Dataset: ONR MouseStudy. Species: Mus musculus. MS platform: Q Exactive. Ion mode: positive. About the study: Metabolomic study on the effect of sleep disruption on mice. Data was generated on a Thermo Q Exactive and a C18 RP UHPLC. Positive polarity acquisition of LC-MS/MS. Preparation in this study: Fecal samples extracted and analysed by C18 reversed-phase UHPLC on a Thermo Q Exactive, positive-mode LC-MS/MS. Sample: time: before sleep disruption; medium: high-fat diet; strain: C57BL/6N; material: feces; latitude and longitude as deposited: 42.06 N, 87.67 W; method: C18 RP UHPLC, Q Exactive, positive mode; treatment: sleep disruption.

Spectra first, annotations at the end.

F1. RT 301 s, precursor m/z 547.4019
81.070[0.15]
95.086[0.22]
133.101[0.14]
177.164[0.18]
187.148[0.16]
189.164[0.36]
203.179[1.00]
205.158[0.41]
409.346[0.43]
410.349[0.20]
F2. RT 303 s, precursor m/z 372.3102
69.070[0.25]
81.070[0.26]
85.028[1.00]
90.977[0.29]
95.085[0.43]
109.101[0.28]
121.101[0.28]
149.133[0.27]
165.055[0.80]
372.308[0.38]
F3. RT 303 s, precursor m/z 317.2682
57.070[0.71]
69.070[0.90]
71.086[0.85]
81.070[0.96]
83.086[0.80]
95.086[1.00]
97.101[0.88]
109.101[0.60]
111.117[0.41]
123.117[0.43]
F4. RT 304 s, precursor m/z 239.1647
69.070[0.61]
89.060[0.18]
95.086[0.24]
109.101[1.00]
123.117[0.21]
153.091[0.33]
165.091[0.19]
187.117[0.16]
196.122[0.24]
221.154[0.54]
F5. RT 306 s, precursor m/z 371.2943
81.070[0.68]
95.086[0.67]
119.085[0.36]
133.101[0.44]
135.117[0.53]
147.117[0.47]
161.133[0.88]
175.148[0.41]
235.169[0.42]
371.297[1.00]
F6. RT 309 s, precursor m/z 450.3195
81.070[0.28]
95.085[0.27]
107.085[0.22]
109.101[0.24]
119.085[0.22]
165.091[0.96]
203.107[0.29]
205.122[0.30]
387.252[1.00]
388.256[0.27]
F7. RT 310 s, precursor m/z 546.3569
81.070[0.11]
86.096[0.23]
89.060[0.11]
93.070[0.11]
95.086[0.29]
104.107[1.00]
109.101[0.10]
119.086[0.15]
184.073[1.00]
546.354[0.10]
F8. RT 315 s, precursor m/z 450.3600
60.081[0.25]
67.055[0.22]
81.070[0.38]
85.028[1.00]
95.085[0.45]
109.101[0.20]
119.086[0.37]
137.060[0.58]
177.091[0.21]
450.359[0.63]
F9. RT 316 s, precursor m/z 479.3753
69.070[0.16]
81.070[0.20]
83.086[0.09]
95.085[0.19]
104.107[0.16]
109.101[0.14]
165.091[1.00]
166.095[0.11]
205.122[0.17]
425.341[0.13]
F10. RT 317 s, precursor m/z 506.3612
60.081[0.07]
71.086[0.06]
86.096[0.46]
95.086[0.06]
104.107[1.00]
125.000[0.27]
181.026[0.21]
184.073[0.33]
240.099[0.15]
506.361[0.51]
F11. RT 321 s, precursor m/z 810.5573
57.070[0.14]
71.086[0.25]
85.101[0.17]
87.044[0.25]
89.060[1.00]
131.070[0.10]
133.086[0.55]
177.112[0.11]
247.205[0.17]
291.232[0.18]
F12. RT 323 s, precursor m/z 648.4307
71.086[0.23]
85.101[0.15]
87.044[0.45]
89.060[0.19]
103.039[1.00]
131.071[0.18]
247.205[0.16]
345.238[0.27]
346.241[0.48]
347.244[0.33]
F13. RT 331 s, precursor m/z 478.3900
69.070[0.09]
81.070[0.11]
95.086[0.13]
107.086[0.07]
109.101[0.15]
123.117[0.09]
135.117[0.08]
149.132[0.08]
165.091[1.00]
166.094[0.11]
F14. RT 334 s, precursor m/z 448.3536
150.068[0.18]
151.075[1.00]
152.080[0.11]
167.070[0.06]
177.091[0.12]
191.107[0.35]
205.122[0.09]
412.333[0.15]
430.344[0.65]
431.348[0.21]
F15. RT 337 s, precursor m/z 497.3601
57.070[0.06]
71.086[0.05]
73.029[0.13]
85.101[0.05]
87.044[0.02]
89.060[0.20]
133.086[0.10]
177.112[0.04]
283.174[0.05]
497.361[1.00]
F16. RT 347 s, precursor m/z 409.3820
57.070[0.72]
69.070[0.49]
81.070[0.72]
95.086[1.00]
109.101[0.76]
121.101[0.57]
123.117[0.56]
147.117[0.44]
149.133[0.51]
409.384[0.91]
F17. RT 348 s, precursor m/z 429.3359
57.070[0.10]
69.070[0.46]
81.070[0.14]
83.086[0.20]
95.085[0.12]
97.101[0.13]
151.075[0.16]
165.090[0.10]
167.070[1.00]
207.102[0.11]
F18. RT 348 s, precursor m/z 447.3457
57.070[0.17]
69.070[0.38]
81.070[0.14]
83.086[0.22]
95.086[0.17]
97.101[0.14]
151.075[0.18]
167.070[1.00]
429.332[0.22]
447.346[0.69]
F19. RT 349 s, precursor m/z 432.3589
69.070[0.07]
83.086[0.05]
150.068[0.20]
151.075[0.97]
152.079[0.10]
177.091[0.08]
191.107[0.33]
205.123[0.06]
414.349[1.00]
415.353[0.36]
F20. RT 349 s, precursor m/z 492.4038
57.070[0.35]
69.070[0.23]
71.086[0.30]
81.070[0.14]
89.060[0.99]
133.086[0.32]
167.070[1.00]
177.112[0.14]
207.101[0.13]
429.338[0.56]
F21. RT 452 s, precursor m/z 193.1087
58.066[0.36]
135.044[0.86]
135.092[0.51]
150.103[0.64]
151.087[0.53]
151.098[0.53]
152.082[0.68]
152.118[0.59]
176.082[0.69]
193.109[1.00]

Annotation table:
F1 (547.4019): Likely formula C33H54O6 ([M+H]+, ion C33H55O6+). Confidence 0.91.
Structure candidates for C33H54O6 [M+H]+, most likely first: 0.08 CC1(C)CCC2(C(=O)OCC(O)CO)CCC3(C)C(=CCC4C5(C)CC(O)C(O)C(C)(C)C5CCC43C)C2C1 (in silico); 0.06 CC1CCC2(C(=O)OCC(O)CO)CCC3(C)C(=CCC4C5(C)CC(O)C(O)C(C)(C)C5CCC43C)C2C1C (in silico); 0.86 not listed
Peak assignments: 409.346 = C29H45O+; 205.158 = C14H21O+; 203.179 = C15H23+; 189.164 = C14H21+; 187.148 = C14H19+; 177.164 = C13H21+; 133.101 = C10H13+; 95.086 = C7H11+; 81.070 = C6H9+
F2 (372.3102): The ion is C21H42NO4+.
Peak assignments: 372.308 = C21H42NO4+ (precursor); 149.133 = C11H17+; 121.101 = C9H13+; 109.101 = C8H13+; 95.085 = C7H11+; 85.028 = C4H5O2+; 81.070 = C6H9+; 69.070 = C5H9+
F3 (317.2682): C18H36O4, [M+H]+: 9,10-Dihydroxystearic acid or an isomer (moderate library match). CCCCCCCCC(O)C(O)CCCCCCCC(=O)O Branching and double-bond position are not determined by this spectrum.
Peak assignments: 109.101 = C8H13+; 97.101 = C7H13+; 95.086 = C7H11+; 83.086 = C6H11+; 81.070 = C6H9+; 71.086 = C5H11+; 69.070 = C5H9+; 57.070 = C4H9+
F4 (239.1647): The ion is C14H23O3+.
Peak assignments: 221.154 = C14H21O2+ (loss of H2O); 165.091 = C10H13O2+ (loss of C4H10O); 153.091 = C9H13O2+ (loss of C5H10O); 123.117 = C9H15+; 109.101 = C8H13+; 95.086 = C7H11+; 69.070 = C5H9+
F5 (371.2943): Tentative composition C25H39O2+.
Peak assignments: 371.297 = C25H39O2+ (precursor); 235.169 = C15H23O2+; 175.148 = C13H19+; 161.133 = C12H17+; 147.117 = C11H15+; 135.117 = C10H15+; 133.101 = C10H13+; 119.085 = C9H11+; 95.086 = C7H11+; 81.070 = C6H9+
F6 (450.3195): The ion is C26H44NO5+.
Peak assignments: 387.252 = C24H35O4+ (loss of C2H9NO); 205.122 = C13H17O2+; 203.107 = C13H15O2+; 165.091 = C10H13O2+; 119.085 = C9H11+; 109.101 = C8H13+; 107.085 = C8H11+; 95.085 = C7H11+; 81.070 = C6H9+
F7 (546.3569): Level 3: LPC 20:3 | C28H52NO7P | [M+H]+.
Peak assignments: 546.354 = C28H53NO7P+ (precursor); 184.073 = C5H15NO4P+; 119.086 = C9H11+; 109.101 = C8H13+; 104.107 = C5H14NO+; 95.086 = C7H11+; 93.070 = C7H9+; 86.096 = C5H12N+; 81.070 = C6H9+
F8 (450.3600): The ion is C27H48NO4+.
Peak assignments: 450.359 = C27H48NO4+ (precursor); 177.091 = C11H13O2+; 137.060 = C8H9O2+; 119.086 = C9H11+; 109.101 = C8H13+; 95.085 = C7H11+; 85.028 = C4H5O2+; 81.070 = C6H9+; 67.055 = C5H7+; 60.081 = C3H10N+
F9 (479.3753): Likely formula C29H50O5 ([M+H]+, ion C29H51O5+). Class: Prenol lipids.
Structure candidates for C29H50O5 [M+H]+, most likely first: 0.30 Cc1c(C)c2c(c(C)c1O)CCC(C)(CCCC(C)CCCC(C)(O)CCC(O)C(C)(C)O)O2; 0.12 Cc1c(C)c2c(c(C)c1O)CCC(C)(CCCC(CO)CCCC(CO)CCCC(C)CO)O2; 0.06 CCC(O)C(O)CCC(C)(O)CCCC(C)CCCC1(C)CCc2c(C)c(O)c(C)c(C)c2O1; 0.52 not listed
Peak assignments: 425.341 = C29H45O2+ (loss of 3 H2O); 205.122 = C13H17O2+; 165.091 = C10H13O2+; 109.101 = C8H13+; 95.085 = C7H11+; 83.086 = C6H11+; 81.070 = C6H9+; 69.070 = C5H9+
F10 (506.3612): Likely formula C26H52NO6P ([M+H]+, ion C26H53NO6P+). Class: Glycerophospholipids. Confidence 0.91.
Peak assignments: 506.361 = C26H53NO6P+ (precursor); 240.099 = C8H19NO5P+; 184.073 = C5H15NO4P+; 181.026 = C5H10O5P+; 125.000 = C2H6O4P+; 104.107 = C5H14NO+; 95.086 = C7H11+; 86.096 = C5H12N+; 71.086 = C5H11+; 60.081 = C3H10N+
F11 (810.5573): Likely formula C41H76O14 ([M+NH4]+, ion C41H80NO14+). Class: Phenol ethers. Confidence 0.94.
Structure candidates for C41H76O14 [M+NH4]+, most likely first: 0.46 CCCCCCCCCc1ccc(OCCOCCOCCOCCOCCOCCOCCOCCOCCOCCOCCOCCOCCO)cc1; 0.07 CCCCCCC(C)(C)c1ccc(OCCOCCOCCOCCOCCOCCOCCOCCOCCOCCOCCOCCOCCO)cc1; 0.05 CCC(C)CCC(CC)c1ccc(OCCOCCOCCOCCOCCOCCOCCOCCOCCOCCOCCOCCOCCO)cc1; 0.04 CCCCCC(C)(CC)c1ccc(OCCOCCOCCOCCOCCOCCOCCOCCOCCOCCOCCOCCOCCO)cc1; 0.38 not listed
Peak assignments: 291.232 = C19H31O2+; 247.205 = C17H27O+; 177.112 = C8H17O4+; 133.086 = C6H13O3+; 131.070 = C6H11O3+; 89.060 = C4H9O2+; 87.044 = C4H7O2+; 85.101 = C6H13+; 71.086 = C5H11+; 57.070 = C4H9+
F12 (648.4307): Likely formula C33H58O11 ([M+NH4]+, ion C33H62NO11+).
Structure candidates for C33H58O11 [M+NH4]+, most likely first: 0.19 CCCCCCCCCc1ccc(OCCOCCOCCOCCOCCOCCOCCOCCOCC(=O)O)cc1 (in silico); 0.06 CCC(C)CCC(CC)c1ccc(OCCOCCOCCOCCOCCOCCOCCOCCOCC(=O)O)cc1; 0.75 not listed
Peak assignments: 347.244 = C18H35O6+; 247.205 = C17H27O+; 131.071 = C6H11O3+; 103.039 = C4H7O3+; 89.060 = C4H9O2+; 87.044 = C4H7O2+; 85.101 = C6H13+; 71.086 = C5H11+
F13 (478.3900): Likely formula C29H48O4 ([M+NH4]+, ion C29H52NO4+). Confidence 0.99.
Structure candidates for C29H48O4 [M+NH4]+, most likely first: 0.48 13'-carboxy-alpha-tocopherol, Cc1c(C)c2c(c(C)c1O)CCC(C)(CCCC(C)CCCC(C)CCCC(C)C(=O)O)O2; 0.52 not listed
Peak assignments: 165.091 = C10H13O2+; 149.132 = C11H17+; 135.117 = C10H15+; 123.117 = C9H15+; 109.101 = C8H13+; 107.086 = C8H11+; 95.086 = C7H11+; 81.070 = C6H9+; 69.070 = C5H9+
F14 (448.3536): Best formula C26H45N3O3 as [M+H]+; not identified further.
Peak assignments: 430.344 = C26H44N3O2+ (loss of H2O); 412.333 = C26H42N3O+ (loss of 2 H2O); 205.122 = C13H17O2+; 191.107 = C12H15O2+; 177.091 = C11H13O2+; 167.070 = C9H11O3+; 151.075 = C9H11O2+
F15 (497.3601): The ion is C30H50NaO4+. This ion alone may not settle the call. Confidence 0.90.
Peak assignments: 497.361 = C30H50NaO4+ (precursor); 87.044 = C4H7O2+; 85.101 = C6H13+; 73.029 = C3H5O2+; 71.086 = C5H11+; 57.070 = C4H9+
F16 (409.3820): The ion is C30H49+.
Peak assignments: 409.384 = C30H49+ (precursor); 149.133 = C11H17+; 147.117 = C11H15+; 123.117 = C9H15+; 121.101 = C9H13+; 109.101 = C8H13+; 95.086 = C7H11+; 81.070 = C6H9+; 69.070 = C5H9+; 57.070 = C4H9+
F17 (429.3359): The ion is C28H45O3+. Confidence 0.99.
Peak assignments: 207.102 = C12H15O3+; 167.070 = C9H11O3+; 165.090 = C10H13O2+; 151.075 = C9H11O2+; 97.101 = C7H13+; 95.085 = C7H11+; 83.086 = C6H11+; 81.070 = C6H9+; 69.070 = C5H9+; 57.070 = C4H9+
F18 (447.3457): The ion is C28H47O4+.
Peak assignments: 447.346 = C28H47O4+ (precursor); 167.070 = C9H11O3+; 151.075 = C9H11O2+; 97.101 = C7H13+; 95.086 = C7H11+; 83.086 = C6H11+; 81.070 = C6H9+; 69.070 = C5H9+; 57.070 = C4H9+
F19 (432.3589): Formula C26H45N3O2 ([M+H]+), rings plus double bonds: 6. No structure assigned.
Peak assignments: 414.349 = C26H44N3O+ (loss of H2O); 205.123 = C13H17O2+; 191.107 = C12H15O2+; 177.091 = C11H13O2+; 151.075 = C9H11O2+; 83.086 = C6H11+; 69.070 = C5H9+
F20 (492.4038): The ion is C30H54NO4+.
Peak assignments: 429.338 = C28H45O3+ (loss of C2H9NO); 207.101 = C12H15O3+; 167.070 = C9H11O3+; 81.070 = C6H9+; 71.086 = C5H11+; 69.070 = C5H9+; 57.070 = C4H9+
F21 (193.1087): Tentative composition C9H13N4O+. This ion alone may not settle the call. Confidence 0.86.
Peak assignments: 193.109 = C9H13N4O+ (precursor); 176.082 = C9H10N3O+ (loss of NH3); 152.082 = C7H10N3O+ (loss of C2H3N); 151.098 = C7H11N4+ (loss of C2H2O); 151.087 = C8H11N2O+ (loss of CH2N2); 150.103 = C8H12N3+ (loss of HNCO); 135.092 = C8H11N2+ (loss of CH2N2O); 58.066 = C3H8N+
